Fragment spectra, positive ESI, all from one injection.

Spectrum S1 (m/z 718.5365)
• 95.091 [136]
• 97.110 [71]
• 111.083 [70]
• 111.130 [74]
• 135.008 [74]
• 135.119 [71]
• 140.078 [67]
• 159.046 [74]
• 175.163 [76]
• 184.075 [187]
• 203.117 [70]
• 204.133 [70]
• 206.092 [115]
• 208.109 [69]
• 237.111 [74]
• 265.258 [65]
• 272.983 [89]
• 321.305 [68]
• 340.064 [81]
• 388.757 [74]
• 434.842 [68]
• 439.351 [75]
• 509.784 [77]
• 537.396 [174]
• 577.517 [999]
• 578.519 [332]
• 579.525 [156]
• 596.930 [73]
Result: Fragments: 577.517 C37H69O4+, 184.075 C12H10NO+. Ion formula C39H77NO8P+; adduct and structure open. tR 13.3 min.

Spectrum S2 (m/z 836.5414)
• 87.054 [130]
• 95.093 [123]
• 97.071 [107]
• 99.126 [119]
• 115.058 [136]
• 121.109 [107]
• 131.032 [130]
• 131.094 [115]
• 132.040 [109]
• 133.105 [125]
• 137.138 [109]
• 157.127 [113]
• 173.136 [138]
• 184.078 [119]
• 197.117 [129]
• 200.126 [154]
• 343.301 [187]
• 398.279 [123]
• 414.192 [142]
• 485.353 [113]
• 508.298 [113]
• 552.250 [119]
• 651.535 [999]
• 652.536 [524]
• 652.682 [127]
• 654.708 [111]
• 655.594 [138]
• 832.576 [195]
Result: Assigned ions: 414.192 C23H28NO6+, 343.301 C24H39O+, 197.117 C11H17O3+. Fragments are those of a phosphatidylserine. Mass fits PS 40:6, C46H78NO10P, as [M+H]+. tR 12.5 min.

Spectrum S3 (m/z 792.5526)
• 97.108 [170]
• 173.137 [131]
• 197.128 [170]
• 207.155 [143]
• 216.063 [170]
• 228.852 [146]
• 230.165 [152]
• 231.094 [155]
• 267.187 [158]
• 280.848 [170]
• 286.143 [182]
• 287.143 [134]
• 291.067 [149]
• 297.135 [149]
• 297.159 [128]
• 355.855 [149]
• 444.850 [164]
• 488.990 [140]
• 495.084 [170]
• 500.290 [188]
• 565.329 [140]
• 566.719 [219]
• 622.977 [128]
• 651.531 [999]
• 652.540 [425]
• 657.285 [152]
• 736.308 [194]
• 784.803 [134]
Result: Lipid: PE 40:6 (C45H78NO8P, [M+H]+). tR 5.1 min.

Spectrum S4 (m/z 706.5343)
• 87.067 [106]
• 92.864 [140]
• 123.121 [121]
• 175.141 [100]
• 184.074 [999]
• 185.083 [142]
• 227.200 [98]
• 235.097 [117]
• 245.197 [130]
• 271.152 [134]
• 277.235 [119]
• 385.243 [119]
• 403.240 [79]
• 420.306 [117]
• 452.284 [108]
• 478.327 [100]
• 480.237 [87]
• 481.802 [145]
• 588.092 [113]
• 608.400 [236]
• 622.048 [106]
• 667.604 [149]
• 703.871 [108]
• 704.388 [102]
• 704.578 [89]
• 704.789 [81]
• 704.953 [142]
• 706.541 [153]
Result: [M+H]+ of PC 30:0, C38H76NO8P (rule-based lipid annotation). tR 12.6 min.

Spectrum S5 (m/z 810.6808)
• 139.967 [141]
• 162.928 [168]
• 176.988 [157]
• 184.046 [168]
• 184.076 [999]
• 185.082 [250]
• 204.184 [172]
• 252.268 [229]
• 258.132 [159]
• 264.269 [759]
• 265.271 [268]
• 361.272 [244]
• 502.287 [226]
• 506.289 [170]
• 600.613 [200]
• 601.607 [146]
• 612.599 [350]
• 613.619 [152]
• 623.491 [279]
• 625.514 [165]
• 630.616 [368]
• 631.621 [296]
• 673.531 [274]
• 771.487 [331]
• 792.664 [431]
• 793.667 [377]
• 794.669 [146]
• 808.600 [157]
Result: Fragments are those of a hexosylceramide. Mass fits HexCer 18:1;O2/24:1, C48H91NO8, as [M+H]+. tR 6.9 min.

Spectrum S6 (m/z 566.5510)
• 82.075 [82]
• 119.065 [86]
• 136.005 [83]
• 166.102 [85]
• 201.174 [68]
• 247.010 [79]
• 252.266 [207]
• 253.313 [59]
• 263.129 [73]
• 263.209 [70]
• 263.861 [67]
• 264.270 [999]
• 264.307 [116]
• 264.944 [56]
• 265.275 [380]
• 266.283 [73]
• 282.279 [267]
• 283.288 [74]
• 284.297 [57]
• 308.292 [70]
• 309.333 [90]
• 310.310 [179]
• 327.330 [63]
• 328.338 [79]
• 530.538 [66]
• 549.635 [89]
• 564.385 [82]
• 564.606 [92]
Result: Fragments are those of a ceramide. Mass fits Cer 18:1;O2/18:0, C36H71NO3, as [M+H]+. tR 11.3 min.

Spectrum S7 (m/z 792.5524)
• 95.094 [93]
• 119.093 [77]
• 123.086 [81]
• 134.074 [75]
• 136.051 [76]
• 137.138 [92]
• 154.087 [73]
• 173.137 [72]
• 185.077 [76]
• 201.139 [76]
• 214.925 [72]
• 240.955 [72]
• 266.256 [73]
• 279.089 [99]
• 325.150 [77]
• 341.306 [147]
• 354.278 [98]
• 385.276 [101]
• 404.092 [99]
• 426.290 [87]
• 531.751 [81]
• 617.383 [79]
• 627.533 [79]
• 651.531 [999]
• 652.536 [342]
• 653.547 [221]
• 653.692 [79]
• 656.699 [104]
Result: Peaks explained: 653.547 C43H73O4+, 627.533 C41H71O4+, 385.276 C25H37O3+, 341.306 C21H41O3+, 154.087 C8H12NO2+. Fragments are those of a phosphatidylethanolamine. Mass fits PE 40:6, C45H78NO8P, as [M+H]+. tR 13.4 min.

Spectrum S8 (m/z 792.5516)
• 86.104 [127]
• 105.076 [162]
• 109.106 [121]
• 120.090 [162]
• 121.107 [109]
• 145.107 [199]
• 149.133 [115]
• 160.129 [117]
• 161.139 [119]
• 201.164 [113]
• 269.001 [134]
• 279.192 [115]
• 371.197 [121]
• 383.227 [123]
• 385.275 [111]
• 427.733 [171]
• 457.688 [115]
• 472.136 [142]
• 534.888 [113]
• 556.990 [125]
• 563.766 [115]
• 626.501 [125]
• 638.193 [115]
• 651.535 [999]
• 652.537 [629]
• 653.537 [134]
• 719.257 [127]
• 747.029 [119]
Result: Assigned ions: 385.275 C25H37O3+, 371.197 C19H32O5P+, 201.164 C15H21+, 149.133 C11H17+. Lipid: PE 40:6 (C45H78NO8P, [M+H]+). tR 5.8 min.

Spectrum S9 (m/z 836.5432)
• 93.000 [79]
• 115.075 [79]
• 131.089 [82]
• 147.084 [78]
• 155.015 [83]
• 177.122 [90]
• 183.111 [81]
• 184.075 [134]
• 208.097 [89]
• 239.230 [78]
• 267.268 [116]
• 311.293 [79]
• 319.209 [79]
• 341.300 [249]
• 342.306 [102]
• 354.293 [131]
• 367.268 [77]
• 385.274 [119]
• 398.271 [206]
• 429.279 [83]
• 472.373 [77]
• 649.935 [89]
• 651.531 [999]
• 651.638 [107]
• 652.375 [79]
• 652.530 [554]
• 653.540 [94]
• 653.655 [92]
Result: Level 3: PS 40:6 | C46H78NO10P | [M+H]+. tR 12.0 min.

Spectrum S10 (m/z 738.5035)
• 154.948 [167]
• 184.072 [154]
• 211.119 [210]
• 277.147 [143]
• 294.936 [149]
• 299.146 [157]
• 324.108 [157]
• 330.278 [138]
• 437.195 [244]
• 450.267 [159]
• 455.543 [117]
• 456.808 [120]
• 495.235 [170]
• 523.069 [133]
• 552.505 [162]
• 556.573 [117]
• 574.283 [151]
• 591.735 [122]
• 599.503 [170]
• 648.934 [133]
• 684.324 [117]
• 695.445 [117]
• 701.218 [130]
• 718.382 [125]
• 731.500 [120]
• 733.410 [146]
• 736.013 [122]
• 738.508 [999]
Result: Assigned ions: 599.503 C39H67O4+, 330.278 C22H36NO+. Formula only (level 4): ion C41H73NO8P+; adduct uncertain. tR 6.3 min.

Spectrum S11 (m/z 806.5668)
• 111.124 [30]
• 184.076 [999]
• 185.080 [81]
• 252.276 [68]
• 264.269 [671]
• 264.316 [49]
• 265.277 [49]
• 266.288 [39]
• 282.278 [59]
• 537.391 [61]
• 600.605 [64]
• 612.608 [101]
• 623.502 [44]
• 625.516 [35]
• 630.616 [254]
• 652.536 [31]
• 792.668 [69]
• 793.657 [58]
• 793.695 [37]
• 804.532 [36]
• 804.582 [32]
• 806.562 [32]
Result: C46H81NO8P+; most likely C46H80NO8P as [M+H]+. No structure assigned. Likely class: Glycerophospholipids. tR 7.7 min.

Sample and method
Organism: Mus musculus
Mass spectrometer: maXis
Extract: methanol-water (1:1)
Method: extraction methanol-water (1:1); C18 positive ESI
Sex: female
Genotype: specific pathogen free
Health: healthy
Title: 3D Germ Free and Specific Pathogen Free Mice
Tags: mouse
